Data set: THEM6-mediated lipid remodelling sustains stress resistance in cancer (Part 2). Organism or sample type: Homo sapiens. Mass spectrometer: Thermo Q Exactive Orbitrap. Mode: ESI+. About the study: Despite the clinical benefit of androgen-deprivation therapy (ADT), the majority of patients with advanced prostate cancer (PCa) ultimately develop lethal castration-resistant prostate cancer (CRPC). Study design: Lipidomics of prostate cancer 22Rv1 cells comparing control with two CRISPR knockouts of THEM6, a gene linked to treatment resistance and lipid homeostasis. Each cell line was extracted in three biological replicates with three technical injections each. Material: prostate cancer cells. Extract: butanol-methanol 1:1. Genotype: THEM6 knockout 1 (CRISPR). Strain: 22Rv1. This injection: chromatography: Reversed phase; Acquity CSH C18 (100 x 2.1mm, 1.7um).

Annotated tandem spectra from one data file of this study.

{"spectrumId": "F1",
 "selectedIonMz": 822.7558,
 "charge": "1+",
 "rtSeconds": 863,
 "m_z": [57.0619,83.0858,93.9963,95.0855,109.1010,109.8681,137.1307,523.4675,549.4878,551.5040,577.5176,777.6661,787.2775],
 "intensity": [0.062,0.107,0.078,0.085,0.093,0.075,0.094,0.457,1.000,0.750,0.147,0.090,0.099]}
[M+NH4]+ of TG 48:1, C51H96O6 (rule-based lipid annotation). Only the total of carbons and double bonds is known.
Peak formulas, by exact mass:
- 577.5176 = C37H69O4+
- 551.5040 = C35H67O4+
- 549.4878 = C35H65O4+
- 109.1010 = C8H13+
- 95.0855 = C7H11+
- 83.0858 = C6H11+

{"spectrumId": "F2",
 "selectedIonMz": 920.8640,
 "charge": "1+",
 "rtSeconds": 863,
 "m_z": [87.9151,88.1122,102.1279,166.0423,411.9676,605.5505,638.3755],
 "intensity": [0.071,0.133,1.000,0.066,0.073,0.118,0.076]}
The ion is C58H114NO6+. Confidence 0.93.
Peak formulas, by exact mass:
- 605.5505 = C39H73O4+

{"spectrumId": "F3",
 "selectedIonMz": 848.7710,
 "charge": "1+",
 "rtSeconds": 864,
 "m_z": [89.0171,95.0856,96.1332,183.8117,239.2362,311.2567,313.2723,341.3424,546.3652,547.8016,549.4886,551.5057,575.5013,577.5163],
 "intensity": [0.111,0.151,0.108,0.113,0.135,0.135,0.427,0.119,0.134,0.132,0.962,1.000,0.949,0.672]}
[M+NH4]+ of TG 50:2, C53H98O6 (rule-based lipid annotation). Sum composition; the individual chains are not resolved.
Peak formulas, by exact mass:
- 575.5013 = C37H67O4+
- 551.5057 = C35H67O4+
- 549.4886 = C35H65O4+
- 341.3424 = C22H45O2+
- 239.2362 = C16H31O+
- 95.0856 = C7H11+

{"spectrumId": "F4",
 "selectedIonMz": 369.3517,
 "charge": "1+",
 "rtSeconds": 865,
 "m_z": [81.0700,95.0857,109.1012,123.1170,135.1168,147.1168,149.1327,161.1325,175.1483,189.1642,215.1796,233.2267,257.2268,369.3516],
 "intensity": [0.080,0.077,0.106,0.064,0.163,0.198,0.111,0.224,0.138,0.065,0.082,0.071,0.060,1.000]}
The ion is C27H45+. Likely class: Steroids and steroid derivatives. Confidence 1.00.
Peak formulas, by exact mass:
- 369.3516 = C27H45+ (precursor)
- 257.2268 = C19H29+
- 233.2267 = C17H29+
- 215.1796 = C16H23+
- 189.1642 = C14H21+
- 175.1483 = C13H19+
- 161.1325 = C12H17+
- 149.1327 = C11H17+
- 147.1168 = C11H15+
- 135.1168 = C10H15+
- 123.1170 = C9H15+
- 109.1012 = C8H13+
- 95.0857 = C7H11+
- 81.0700 = C6H9+

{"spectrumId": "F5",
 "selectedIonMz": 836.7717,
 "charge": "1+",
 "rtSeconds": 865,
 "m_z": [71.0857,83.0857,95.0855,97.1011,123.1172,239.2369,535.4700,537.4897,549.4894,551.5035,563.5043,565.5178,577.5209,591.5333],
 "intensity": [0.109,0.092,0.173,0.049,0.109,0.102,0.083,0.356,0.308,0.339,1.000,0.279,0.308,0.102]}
Level 3: TG 49:1 | C52H98O6 | [M+NH4]+.
Peak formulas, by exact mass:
- 591.5333 = C38H71O4+
- 577.5209 = C37H69O4+
- 565.5178 = C36H69O4+
- 563.5043 = C36H67O4+
- 551.5035 = C35H67O4+
- 549.4894 = C35H65O4+
- 537.4897 = C34H65O4+
- 535.4700 = C34H63O4+
- 239.2369 = C16H31O+
- 123.1172 = C9H15+
- 97.1011 = C7H13+
- 95.0855 = C7H11+
- 83.0857 = C6H11+
- 71.0857 = C5H11+

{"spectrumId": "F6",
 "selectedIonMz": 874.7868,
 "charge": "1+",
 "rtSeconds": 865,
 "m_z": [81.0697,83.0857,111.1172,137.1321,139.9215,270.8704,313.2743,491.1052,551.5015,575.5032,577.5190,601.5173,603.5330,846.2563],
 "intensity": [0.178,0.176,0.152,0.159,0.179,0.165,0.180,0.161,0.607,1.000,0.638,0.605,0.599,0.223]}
Level 3: TG 52:3 | C55H100O6 | [M+NH4]+.
Peak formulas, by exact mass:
- 603.5330 = C39H71O4+
- 601.5173 = C39H69O4+
- 577.5190 = C37H69O4+
- 575.5032 = C37H67O4+
- 551.5015 = C35H67O4+
- 313.2743 = C19H37O3+
- 137.1321 = C10H17+
- 111.1172 = C8H15+
- 83.0857 = C6H11+
- 81.0697 = C6H9+

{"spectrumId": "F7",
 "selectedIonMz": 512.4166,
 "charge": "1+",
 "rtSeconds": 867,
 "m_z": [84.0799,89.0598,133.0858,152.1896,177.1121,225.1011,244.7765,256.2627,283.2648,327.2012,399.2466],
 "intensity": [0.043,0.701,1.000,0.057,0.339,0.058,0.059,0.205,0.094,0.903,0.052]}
The ion is C26H58NO8+. Likely class: Organooxygen compounds. Confidence 0.99.
Peak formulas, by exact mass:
- 327.2012 = C14H31O8+
- 256.2627 = C16H34NO+
- 177.1121 = C8H17O4+
- 133.0858 = C6H13O3+
- 89.0598 = C4H9O2+

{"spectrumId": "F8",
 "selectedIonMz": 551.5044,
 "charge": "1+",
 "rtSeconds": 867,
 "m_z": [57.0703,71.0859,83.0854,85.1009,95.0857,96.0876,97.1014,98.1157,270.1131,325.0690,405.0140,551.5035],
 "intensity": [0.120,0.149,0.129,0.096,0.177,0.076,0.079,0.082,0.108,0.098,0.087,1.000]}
The ion is C35H67O4+. Confidence 0.96.
Peak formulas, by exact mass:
- 551.5035 = C35H67O4+ (precursor)
- 97.1014 = C7H13+
- 95.0857 = C7H11+
- 85.1009 = C6H13+
- 83.0854 = C6H11+
- 71.0859 = C5H11+
- 57.0703 = C4H9+

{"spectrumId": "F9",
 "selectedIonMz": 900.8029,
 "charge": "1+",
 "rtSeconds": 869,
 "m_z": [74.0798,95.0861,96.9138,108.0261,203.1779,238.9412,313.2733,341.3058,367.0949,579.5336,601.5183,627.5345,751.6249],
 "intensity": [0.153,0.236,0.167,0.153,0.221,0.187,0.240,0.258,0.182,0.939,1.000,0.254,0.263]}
C57H106NO6+; most likely C57H102O6 as [M+NH4]+. No structure assigned. Likely class: Glycerolipids. Confidence 1.00.
Peak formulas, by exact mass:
- 627.5345 = C41H71O4+
- 601.5183 = C39H69O4+
- 579.5336 = C37H71O4+
- 341.3058 = C21H41O3+
- 313.2733 = C19H37O3+
- 95.0861 = C7H11+

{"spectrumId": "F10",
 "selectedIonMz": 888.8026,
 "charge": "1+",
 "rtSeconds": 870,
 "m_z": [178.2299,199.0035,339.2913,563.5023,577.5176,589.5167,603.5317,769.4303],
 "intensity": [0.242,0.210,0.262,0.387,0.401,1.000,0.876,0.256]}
The ion is C56H106NO6+. Confidence 1.00.
Peak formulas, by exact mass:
- 589.5167 = C38H69O4+
- 577.5176 = C37H69O4+
- 563.5023 = C36H67O4+
- 339.2913 = C24H37N+•

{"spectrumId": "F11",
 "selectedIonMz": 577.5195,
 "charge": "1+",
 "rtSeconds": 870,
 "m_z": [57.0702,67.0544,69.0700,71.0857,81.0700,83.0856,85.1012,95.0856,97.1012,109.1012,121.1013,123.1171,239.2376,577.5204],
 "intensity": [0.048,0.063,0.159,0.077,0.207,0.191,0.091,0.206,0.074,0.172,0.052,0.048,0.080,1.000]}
The ion is C37H69O4+. Confidence 1.00.
Peak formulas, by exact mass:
- 577.5204 = C37H69O4+ (precursor)
- 239.2376 = C16H31O+
- 123.1171 = C9H15+
- 121.1013 = C9H13+
- 109.1012 = C8H13+
- 97.1012 = C7H13+
- 95.0856 = C7H11+
- 85.1012 = C6H13+
- 83.0856 = C6H11+
- 81.0700 = C6H9+
- 71.0857 = C5H11+
- 69.0700 = C5H9+
- 67.0544 = C5H7+
- 57.0702 = C4H9+

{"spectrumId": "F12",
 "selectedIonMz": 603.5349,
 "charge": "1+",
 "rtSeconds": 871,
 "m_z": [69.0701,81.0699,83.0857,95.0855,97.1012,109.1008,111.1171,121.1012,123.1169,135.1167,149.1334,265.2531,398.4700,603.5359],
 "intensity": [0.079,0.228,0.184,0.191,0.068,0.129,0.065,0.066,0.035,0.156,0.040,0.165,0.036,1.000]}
The ion is C39H71O4+. Confidence 1.00.
Peak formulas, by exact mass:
- 603.5359 = C39H71O4+ (precursor)
- 265.2531 = C18H33O+
- 149.1334 = C11H17+
- 135.1167 = C10H15+
- 123.1169 = C9H15+
- 121.1012 = C9H13+
- 111.1171 = C8H15+
- 109.1008 = C8H13+
- 97.1012 = C7H13+
- 95.0855 = C7H11+
- 83.0857 = C6H11+
- 81.0699 = C6H9+
- 69.0701 = C5H9+

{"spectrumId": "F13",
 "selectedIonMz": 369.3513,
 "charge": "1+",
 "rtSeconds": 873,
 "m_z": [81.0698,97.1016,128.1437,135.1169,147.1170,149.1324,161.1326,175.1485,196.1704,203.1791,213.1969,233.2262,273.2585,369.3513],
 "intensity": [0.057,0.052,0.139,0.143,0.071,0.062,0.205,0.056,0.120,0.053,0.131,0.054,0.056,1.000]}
The ion is C27H45+. Confidence 1.00.
Peak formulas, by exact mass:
- 369.3513 = C27H45+ (precursor)
- 273.2585 = C20H33+
- 233.2262 = C17H29+
- 203.1791 = C15H23+
- 175.1485 = C13H19+
- 161.1326 = C12H17+
- 149.1324 = C11H17+
- 147.1170 = C11H15+
- 135.1169 = C10H15+
- 97.1016 = C7H13+
- 81.0698 = C6H9+

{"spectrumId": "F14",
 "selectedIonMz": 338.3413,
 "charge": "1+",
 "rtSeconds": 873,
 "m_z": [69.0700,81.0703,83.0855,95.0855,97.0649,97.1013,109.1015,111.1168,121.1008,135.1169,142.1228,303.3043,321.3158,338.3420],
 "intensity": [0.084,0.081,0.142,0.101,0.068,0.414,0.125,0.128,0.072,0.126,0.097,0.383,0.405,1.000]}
C22H43NO, [M+H]+: FA 22:1 amide or an isomer (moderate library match). Double-bond position and branching are not determined.
Peak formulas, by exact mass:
- 338.3420 = C22H44NO+ (precursor)
- 321.3158 = C22H41O+
- 303.3043 = C22H39+
- 135.1169 = C10H15+
- 121.1008 = C9H13+
- 111.1168 = C8H15+
- 109.1015 = C8H13+
- 97.1013 = C7H13+
- 95.0855 = C7H11+
- 83.0855 = C6H11+
- 81.0703 = C6H9+
- 69.0700 = C5H9+

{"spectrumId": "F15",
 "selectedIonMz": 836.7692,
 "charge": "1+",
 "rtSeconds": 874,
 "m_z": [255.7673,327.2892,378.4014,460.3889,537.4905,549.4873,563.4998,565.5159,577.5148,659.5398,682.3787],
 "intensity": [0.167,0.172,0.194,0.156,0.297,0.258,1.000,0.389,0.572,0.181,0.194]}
Lipid: TG 49:1 (C52H98O6, [M+NH4]+). Sum composition; the individual chains are not resolved.
Peak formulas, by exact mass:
- 549.4873 = C35H65O4+
- 327.2892 = C20H39O3+

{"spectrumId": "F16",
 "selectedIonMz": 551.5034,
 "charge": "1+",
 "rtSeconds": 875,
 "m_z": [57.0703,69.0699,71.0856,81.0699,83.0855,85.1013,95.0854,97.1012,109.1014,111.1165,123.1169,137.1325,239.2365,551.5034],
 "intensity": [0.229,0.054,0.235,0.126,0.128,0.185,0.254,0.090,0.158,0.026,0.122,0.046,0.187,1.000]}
The ion is C35H67O4+. Confidence 1.00.
Peak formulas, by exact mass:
- 551.5034 = C35H67O4+ (precursor)
- 239.2365 = C16H31O+
- 137.1325 = C10H17+
- 123.1169 = C9H15+
- 111.1165 = C8H15+
- 109.1014 = C8H13+
- 97.1012 = C7H13+
- 95.0854 = C7H11+
- 85.1013 = C6H13+
- 83.0855 = C6H11+
- 81.0699 = C6H9+
- 71.0856 = C5H11+
- 69.0699 = C5H9+
- 57.0703 = C4H9+

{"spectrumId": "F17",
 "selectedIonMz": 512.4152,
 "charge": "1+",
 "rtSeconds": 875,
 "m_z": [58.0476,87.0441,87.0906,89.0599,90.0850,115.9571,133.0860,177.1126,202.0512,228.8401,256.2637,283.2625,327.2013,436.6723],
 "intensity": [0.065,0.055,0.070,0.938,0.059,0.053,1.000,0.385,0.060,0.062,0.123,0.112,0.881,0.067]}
C26H58NO8+; most likely C26H54O8 as [M+NH4]+. No structure assigned. Confidence 0.94.
Chance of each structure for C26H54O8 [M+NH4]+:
- Dodecylheptaglycol, CCCCCCCCCCCCOCCOCCOCCOCCOCCOCCOCCO, p=0.30
- CCCCCCCCCCC(C)OCCOCCOCCOCCOCCOCCOCCO (in silico), p=0.05
- something else, p=0.65
Peak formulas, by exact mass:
- 327.2013 = C14H31O8+
- 256.2637 = C16H34NO+
- 177.1126 = C8H17O4+
- 133.0860 = C6H13O3+
- 89.0599 = C4H9O2+
- 87.0441 = C4H7O2+

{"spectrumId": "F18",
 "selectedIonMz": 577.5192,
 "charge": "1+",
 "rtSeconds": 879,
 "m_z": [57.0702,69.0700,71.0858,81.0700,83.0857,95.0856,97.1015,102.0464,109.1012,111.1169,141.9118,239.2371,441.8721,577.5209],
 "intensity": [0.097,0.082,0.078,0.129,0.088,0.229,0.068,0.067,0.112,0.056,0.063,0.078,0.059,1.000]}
The ion is C37H69O4+. Confidence 1.00.
Peak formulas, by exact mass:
- 577.5209 = C37H69O4+ (precursor)
- 239.2371 = C16H31O+
- 111.1169 = C8H15+
- 109.1012 = C8H13+
- 102.0464 = C8H6+•
- 97.1015 = C7H13+
- 95.0856 = C7H11+
- 83.0857 = C6H11+
- 81.0700 = C6H9+
- 71.0858 = C5H11+
- 69.0700 = C5H9+
- 57.0702 = C4H9+

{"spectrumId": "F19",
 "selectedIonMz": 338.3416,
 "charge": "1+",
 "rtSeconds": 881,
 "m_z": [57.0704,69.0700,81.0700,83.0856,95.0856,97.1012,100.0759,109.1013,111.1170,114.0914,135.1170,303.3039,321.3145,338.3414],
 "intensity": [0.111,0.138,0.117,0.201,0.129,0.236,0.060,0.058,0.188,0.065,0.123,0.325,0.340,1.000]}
Lipid FA 22:1 amide (C22H43NO, [M+H]+); chains and positions are not fixed. Confidence 0.98.
Peak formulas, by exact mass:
- 338.3414 = C22H44NO+ (precursor)
- 321.3145 = C22H41O+
- 303.3039 = C22H39+
- 135.1170 = C10H15+
- 114.0914 = C6H12NO+
- 111.1170 = C8H15+
- 109.1013 = C8H13+
- 100.0759 = C5H10NO+
- 97.1012 = C7H13+
- 95.0856 = C7H11+
- 83.0856 = C6H11+
- 81.0700 = C6H9+
- 69.0700 = C5H9+
- 57.0704 = C4H9+

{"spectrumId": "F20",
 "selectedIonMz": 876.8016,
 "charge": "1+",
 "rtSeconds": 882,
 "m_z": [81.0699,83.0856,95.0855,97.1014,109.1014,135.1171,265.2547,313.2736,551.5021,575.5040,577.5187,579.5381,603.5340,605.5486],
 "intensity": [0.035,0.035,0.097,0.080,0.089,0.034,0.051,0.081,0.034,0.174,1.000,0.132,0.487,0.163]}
triacylglycerol; TG 52:2; C55H102O6; [M+NH4]+. Only the total of carbons and double bonds is known.
Peak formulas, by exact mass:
- 605.5486 = C39H73O4+
- 603.5340 = C39H71O4+
- 577.5187 = C37H69O4+
- 575.5040 = C37H67O4+
- 313.2736 = C19H37O3+
- 109.1014 = C8H13+
- 97.1014 = C7H13+
- 95.0855 = C7H11+
